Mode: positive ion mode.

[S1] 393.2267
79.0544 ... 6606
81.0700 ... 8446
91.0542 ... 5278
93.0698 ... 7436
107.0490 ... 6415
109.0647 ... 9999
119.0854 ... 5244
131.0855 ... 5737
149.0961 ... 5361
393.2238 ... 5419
Unknown. RT = 2.8 min

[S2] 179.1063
95.0491 ... 9999 <C6H7O+>
95.0855 ... 1248 <C7H11+>
107.0855 ... 277
119.0854 ... 484 <C9H11+>
121.0647 ... 527 <C8H9O+>
133.1011 ... 1054 <C10H13+>
137.0961 ... 3027 <C9H13O+>
151.1118 ... 908 <C10H15O+>
161.0961 ... 1570 <C11H13O+>
179.1066 ... 3481 <C11H15O2+ (precursor)>
Ion formula C11H15O2+; adduct and structure open. RT = 2.8 min

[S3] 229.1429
95.0491 ... 585 <C6H7O+>
109.1011 ... 9999 <C8H13+>
123.1167 ... 1499 <C9H15+>
127.1116 ... 5756 <C8H15O+>
137.0960 ... 1185 <C9H13O+>
155.1066 ... 693 <C9H15O2+>
161.0960 ... 913 <C11H13O+>
173.1171 ... 723 <C9H17O3+>
179.1065 ... 1737 <C11H15O2+>
197.1170 ... 1241 <C11H17O3+>
Likely formula C12H20O4 ([M+H]+, ion C12H21O4+). RT = 2.8 min

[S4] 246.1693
109.1011 ... 9999 <C8H13+>
123.1167 ... 2776 <C9H15+>
127.1117 ... 8998 <C8H15O+>
137.0961 ... 1638 <C9H13O+>
155.1066 ... 1911 <C9H15O2+>
161.0960 ... 1235 <C11H13O+>
173.1172 ... 1488 <C9H17O3+>
179.1066 ... 4633 <C11H15O2+>
197.1171 ... 8432 <C11H17O3+>
211.1328 ... 2597 <C12H19O3+>
Ion formula C12H24NO4+; adduct and structure open. Class: Keto acids and derivatives. RT = 2.8 min

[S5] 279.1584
79.0544 ... 5952 <C6H7+>
91.0542 ... 4140 <C7H7+>
93.0699 ... 4301 <C7H9+>
95.0491 ... 5712 <C6H7O+>
105.0699 ... 4492 <C8H9+>
121.0648 ... 9999 <C8H9O+>
145.1012 ... 7699 <C11H13+>
147.0804 ... 6254 <C10H11O+>
163.1117 ... 8930 <C11H15O+>
187.1117 ... 6303 <C13H15O+>
Ion formula C16H23O4+; adduct and structure open. RT = 2.8 min

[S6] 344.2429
79.0544 ... 7436 <C6H7+>
81.0700 ... 8612 <C6H9+>
91.0542 ... 9999 <C7H7+>
93.0698 ... 7426 <C7H9+>
107.0854 ... 7514 <C8H11+>
117.0698 ... 8319 <C9H9+>
131.0855 ... 9828 <C10H11+>
157.1012 ... 7719 <C12H13+>
175.1116 ... 8153 <C12H15O+>
273.1843 ... 8495 <C18H25O2+>
Ion formula C18H34NO5+; adduct and structure open. RT = 2.8 min

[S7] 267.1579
67.0546 ... 1268 <C5H7+>
81.0700 ... 1283 <C6H9+>
105.0698 ... 1205 <C8H9+>
109.1012 ... 9999 <C8H13+>
127.1116 ... 1245 <C8H15O+>
189.1273 ... 2729 <C13H17O+>
207.1378 ... 1966 <C13H19O2+>
221.1534 ... 1359 <C14H21O2+>
249.1483 ... 2390 <C15H21O3+>
267.1581 ... 1335 <C15H23O4+ (precursor)>
Ion formula C15H23O4+; adduct and structure open. RT = 2.8 min

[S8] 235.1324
67.0545 ... 2322 <C5H7+>
79.0544 ... 2276 <C6H7+>
81.0700 ... 2309 <C6H9+>
91.0542 ... 2527 <C7H7+>
93.0699 ... 2732 <C7H9+>
105.0699 ... 2444 <C8H9+>
107.0855 ... 2456 <C8H11+>
119.0855 ... 2541 <C9H11+>
123.0440 ... 9999 <C7H7O2+>
147.0804 ... 3440 <C10H11O+>
Ion formula C14H19O3+; adduct and structure open. RT = 2.9 min

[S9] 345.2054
67.0545 ... 6318 <C5H7+>
79.0543 ... 5497 <C6H7+>
81.0700 ... 9999 <C6H9+>
91.0542 ... 5278 <C7H7+>
93.0698 ... 6821 <C7H9+>
95.0854 ... 5219 <C7H11+>
105.0698 ... 5439 <C8H9+>
109.0647 ... 9462 <C7H9O+>
121.0647 ... 5087 <C8H9O+>
131.0853 ... 5126 <C10H11+>
Ion formula C21H29O4+; adduct and structure open. RT = 2.9 min

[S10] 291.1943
81.0700 ... 6244 <C6H9+>
91.0542 ... 5336 <C7H7+>
93.0698 ... 5610 <C7H9+>
105.0699 ... 6816 <C8H9+>
119.0854 ... 5571 <C9H11+>
131.0855 ... 6064 <C10H11+>
145.1012 ... 4963 <C11H13+>
147.1167 ... 7714 <C11H15+>
273.1852 ... 9999 <C18H25O2+>
291.1950 ... 9232 <C18H27O3+ (precursor)>
Ion formula C18H27O3+; adduct and structure open. RT = 2.9 min

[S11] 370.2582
67.0545 ... 4628 <C5H7+>
81.0699 ... 7875 <C6H9+>
93.0698 ... 5180 <C7H9+>
95.0854 ... 6293 <C7H11+>
109.0647 ... 5175 <C7H9O+>
119.0854 ... 4751 <C9H11+>
127.0752 ... 6005 <C7H11O2+>
131.0854 ... 5722 <C10H11+>
157.1011 ... 4870 <C12H13+>
299.1996 ... 9999 <C20H27O2+>
Likely formula C20H32O5 ([M+NH4]+, ion C20H36NO5+). RT = 2.9 min

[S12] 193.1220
91.0542 ... 3486 <C7H7+>
95.0491 ... 4209 <C6H7O+>
105.0699 ... 3122 <C8H9+>
111.0440 ... 5834 <C6H7O2+>
133.1011 ... 5414 <C10H13+>
147.1168 ... 2666 <C11H15+>
149.0961 ... 2671 <C10H13O+>
151.1117 ... 4975 <C10H15O+>
175.1117 ... 3911 <C12H15O+>
193.1222 ... 9999 <C12H17O2+ (precursor)>
Ion formula C12H17O2+; adduct and structure open. RT = 2.9 min

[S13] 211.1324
91.0542 ... 6908 <C7H7+>
95.0491 ... 8041 <C6H7O+>
97.0648 ... 4692 <C6H9O+>
107.0490 ... 5893 <C7H7O+>
129.0698 ... 8495 <C10H9+>
133.1011 ... 7265 <C10H13+>
147.1167 ... 4711 <C11H15+>
149.0961 ... 9530 <C10H13O+>
151.1117 ... 9965 <C10H15O+>
175.1116 ... 9999 <C12H15O+>
Likely formula C12H18O3 ([M+H]+, ion C12H19O3+). RT = 3.0 min

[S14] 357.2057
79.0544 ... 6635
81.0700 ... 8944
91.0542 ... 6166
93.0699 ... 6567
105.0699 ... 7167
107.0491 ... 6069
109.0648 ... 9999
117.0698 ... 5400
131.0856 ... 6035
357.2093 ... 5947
No annotation. RT = 3.0 min

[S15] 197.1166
79.0543 ... 2331 <C6H7+>
81.0336 ... 2359 <C5H5O+>
85.0285 ... 3498 <C4H5O2+>
95.0855 ... 2568 <C7H11+>
107.0491 ... 4204 <C7H7O+>
119.0855 ... 4711 <C9H11+>
121.0647 ... 6264 <C8H9O+>
123.0804 ... 9999 <C8H11O+>
137.0961 ... 5087 <C9H13O+>
165.0910 ... 7138 <C10H13O2+>
Ion formula C11H17O3+; adduct and structure open. RT = 3.0 min

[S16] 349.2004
79.0544 ... 7489 <C6H7+>
81.0700 ... 6166 <C6H9+>
83.0492 ... 6547 <C5H7O+>
93.0699 ... 9784 <C7H9+>
107.0491 ... 4348 <C7H7O+>
109.0647 ... 6469 <C7H9O+>
121.0647 ... 6694 <C8H9O+>
121.1011 ... 4343 <C9H13+>
131.0855 ... 4514 <C10H11+>
349.1997 ... 9999 <C20H29O5+ (precursor)>
Likely formula C20H28O5 ([M+H]+, ion C20H29O5+). RT = 3.0 min

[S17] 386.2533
67.0546 ... 7548 <C5H7+>
79.0544 ... 7265 <C6H7+>
81.0700 ... 9999 <C6H9+>
91.0542 ... 6806 <C7H7+>
93.0699 ... 7734 <C7H9+>
95.0491 ... 5668 <C6H7O+>
95.0855 ... 5878 <C7H11+>
105.0699 ... 6537 <C8H9+>
109.0648 ... 8417 <C7H9O+>
119.0854 ... 5717 <C9H11+>
Ion formula C20H36NO6+; adduct and structure open. RT = 3.0 min

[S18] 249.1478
79.0544 ... 1016 <C6H7+>
81.0700 ... 1566 <C6H9+>
93.0699 ... 760 <C7H9+>
107.0855 ... 1672 <C8H11+>
109.0648 ... 837 <C7H9O+>
111.0440 ... 1084 <C6H7O2+>
137.0597 ... 9999 <C8H9O2+>
161.0961 ... 806 <C11H13O+>
231.1381 ... 789 <C15H19O2+>
249.1483 ... 1047 <C15H21O3+ (precursor)>
Ion formula C15H21O3+; adduct and structure open. RT = 3.0 min

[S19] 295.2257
67.0545 ... 5844 <C5H7+>
71.0858 ... 4726 <C5H11+>
81.0700 ... 5825 <C6H9+>
93.0698 ... 5707 <C7H9+>
95.0854 ... 4824 <C7H11+>
99.0804 ... 3942 <C6H11O+>
107.0855 ... 4506 <C8H11+>
119.0855 ... 4152 <C9H11+>
151.1118 ... 4255 <C10H15O+>
277.2155 ... 9999 <C18H29O2+>
Ion formula C18H31O3+; adduct and structure open. RT = 3.1 min

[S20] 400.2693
79.0544 ... 5097 <C6H7+>
81.0700 ... 8217 <C6H9+>
91.0542 ... 4951 <C7H7+>
93.0699 ... 5649 <C7H9+>
105.0699 ... 4826 <C8H9+>
109.0648 ... 9999 <C7H9O+>
117.0698 ... 4868 <C9H9+>
119.0854 ... 5000 <C9H11+>
131.0855 ... 5800 <C10H11+>
145.1011 ... 4770 <C11H13+>
Ion formula C21H38NO6+; adduct and structure open. RT = 3.1 min

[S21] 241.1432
81.0700 ... 2282 <C6H9+>
93.0699 ... 2096 <C7H9+>
107.0855 ... 3664 <C8H11+>
121.1011 ... 2030 <C9H13+>
133.1011 ... 2142 <C10H13+>
135.1168 ... 8983 <C10H15+>
159.1169 ... 3313 <C12H15+>
177.1274 ... 9999 <C12H17O+>
195.1379 ... 9750 <C12H19O2+>
205.1223 ... 6650 <C13H17O2+>
Ion formula C13H21O4+; adduct and structure open. RT = 3.1 min

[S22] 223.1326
73.0286 ... 3449 <C3H5O2+>
81.0700 ... 4130 <C6H9+>
93.0699 ... 4021 <C7H9+>
95.0855 ... 2988 <C7H11+>
107.0855 ... 6161 <C8H11+>
135.1168 ... 9999 <C10H15+>
145.1012 ... 3335 <C11H13+>
159.1169 ... 4008 <C12H15+>
177.1273 ... 7494 <C12H17O+>
205.1223 ... 7685 <C13H17O2+>
Ion formula C13H19O3+; adduct and structure open. RT = 3.1 min

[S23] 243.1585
95.0491 ... 877 <C6H7O+>
95.0855 ... 691 <C7H11+>
109.1012 ... 9999 <C8H13+>
123.1167 ... 1634 <C9H15+>
127.1117 ... 5663 <C8H15O+>
137.0961 ... 1603 <C9H13O+>
161.0961 ... 879 <C11H13O+>
173.1172 ... 1324 <C9H17O3+>
179.1066 ... 3139 <C11H15O2+>
197.1170 ... 1759 <C11H17O3+>
Likely formula C13H22O4 ([M+H]+, ion C13H23O4+). RT = 3.1 min.
Chance of each structure for C13H22O4 [M+H]+: CCOC(=O)CC12OC(CCC1C)C(C)(C)O2 (5%) | ethyl 3-methyl-2-(6-oxoheptyl)oxirane-2-carboxylate, CCOC(=O)C1(CCCCCC(C)=O)OC1C (3%) | other (92%)

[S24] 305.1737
79.0544 ... 5615 <C6H7+>
91.0542 ... 7206 <C7H7+>
93.0698 ... 6415 <C7H9+>
95.0491 ... 5590 <C6H7O+>
105.0698 ... 6269 <C8H9+>
119.0855 ... 5380 <C9H11+>
121.0647 ... 9999 <C8H9O+>
129.0697 ... 6122 <C10H9+>
131.0855 ... 8173 <C10H11+>
171.1167 ... 7880 <C13H15+>
Ion formula C18H25O4+; adduct and structure open. RT = 3.2 min

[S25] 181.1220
81.0700 ... 217 <C6H9+>
93.0698 ... 376 <C7H9+>
95.0855 ... 577 <C7H11+>
107.0855 ... 1031 <C8H11+>
121.1011 ... 693 <C9H13+>
135.1167 ... 2143 <C10H15+>
139.0753 ... 400 <C8H11O2+>
145.1011 ... 489 <C11H13+>
163.1117 ... 1736 <C11H15O+>
181.1222 ... 9999 <C11H17O2+ (precursor)>
[M+H]+, C11H16O2, CC1(C)CCCC2(C)OC(=O)C=C12, Dihydroactinidiolide [level 2]. RT = 3.2 min

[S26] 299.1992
93.0698 ... 2209 <C7H9+>
95.0855 ... 2282 <C7H11+>
121.1011 ... 2342 <C9H13+>
129.0698 ... 2440 <C10H9+>
131.0855 ... 2292 <C10H11+>
143.0855 ... 2563 <C11H11+>
157.1012 ... 2510 <C12H13+>
171.1168 ... 2666 <C13H15+>
281.1893 ... 2961 <C20H25O+>
299.1997 ... 9999 <C20H27O2+ (precursor)>
Ion formula C20H27O2+; adduct and structure open. RT = 3.2 min

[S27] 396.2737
79.0543 ... 7328 <C6H7+>
81.0700 ... 9179 <C6H9+>
91.0542 ... 7699 <C7H7+>
93.0698 ... 9999 <C7H9+>
95.0855 ... 7455 <C7H11+>
105.0699 ... 7778 <C8H9+>
109.0647 ... 7948 <C7H9O+>
117.0697 ... 6791 <C9H9+>
119.0854 ... 8193 <C9H11+>
131.0854 ... 8461 <C10H11+>
Likely formula C22H34O5 ([M+NH4]+, ion C22H38NO5+). RT = 3.2 min.
Chance of each structure for C22H34O5 [M+NH4]+: CC(=O)OCC1=CC(=O)CC2C1(C)CCC(C)C2(C)CCC(C)CC(=O)O (17%) | other (83%)

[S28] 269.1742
67.0545 ... 7372 <C5H7+>
79.0543 ... 3547 <C6H7+>
81.0700 ... 9999 <C6H9+>
93.0699 ... 8271 <C7H9+>
95.0855 ... 3591 <C7H11+>
107.0855 ... 4187 <C8H11+>
121.1011 ... 3945 <C9H13+>
149.1324 ... 6074 <C11H17+>
159.1168 ... 5122 <C12H15+>
269.1733 ... 5117 <C15H25O4+ (precursor)>
Ion formula C15H25O4+; adduct and structure open. RT = 3.2 min

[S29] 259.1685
81.0700 ... 2488 <C6H9+>
93.0699 ... 2544 <C7H9+>
117.0698 ... 3698 <C9H9+>
129.0698 ... 3066 <C10H9+>
131.0855 ... 4746 <C10H11+>
143.0855 ... 3894 <C11H11+>
145.1011 ... 4711 <C11H13+>
157.1012 ... 3630 <C12H13+>
199.1481 ... 3581 <C15H19+>
259.1690 ... 9999 <C17H23O2+ (precursor)>
Ion formula C17H23O2+; adduct and structure open. RT = 3.2 min

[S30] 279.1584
81.0699 ... 4533 <C6H9+>
91.0542 ... 4692 <C7H7+>
93.0698 ... 4953 <C7H9+>
105.0699 ... 4253 <C8H9+>
117.0697 ... 4626 <C9H9+>
119.0855 ... 4204 <C9H11+>
125.0597 ... 5195 <C7H9O2+>
131.0854 ... 4287 <C10H11+>
135.0803 ... 9999 <C9H11O+>
145.1010 ... 4326 <C11H13+>
Ion formula C16H23O4+; adduct and structure open. RT = 3.3 min

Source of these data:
Source given for the study: environmental samples
Mass spectrometer: Q Exactive
Preparation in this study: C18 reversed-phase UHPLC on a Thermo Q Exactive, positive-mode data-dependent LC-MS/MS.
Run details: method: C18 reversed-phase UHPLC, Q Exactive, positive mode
Study: EMP 500 Metabolomics
Keywords: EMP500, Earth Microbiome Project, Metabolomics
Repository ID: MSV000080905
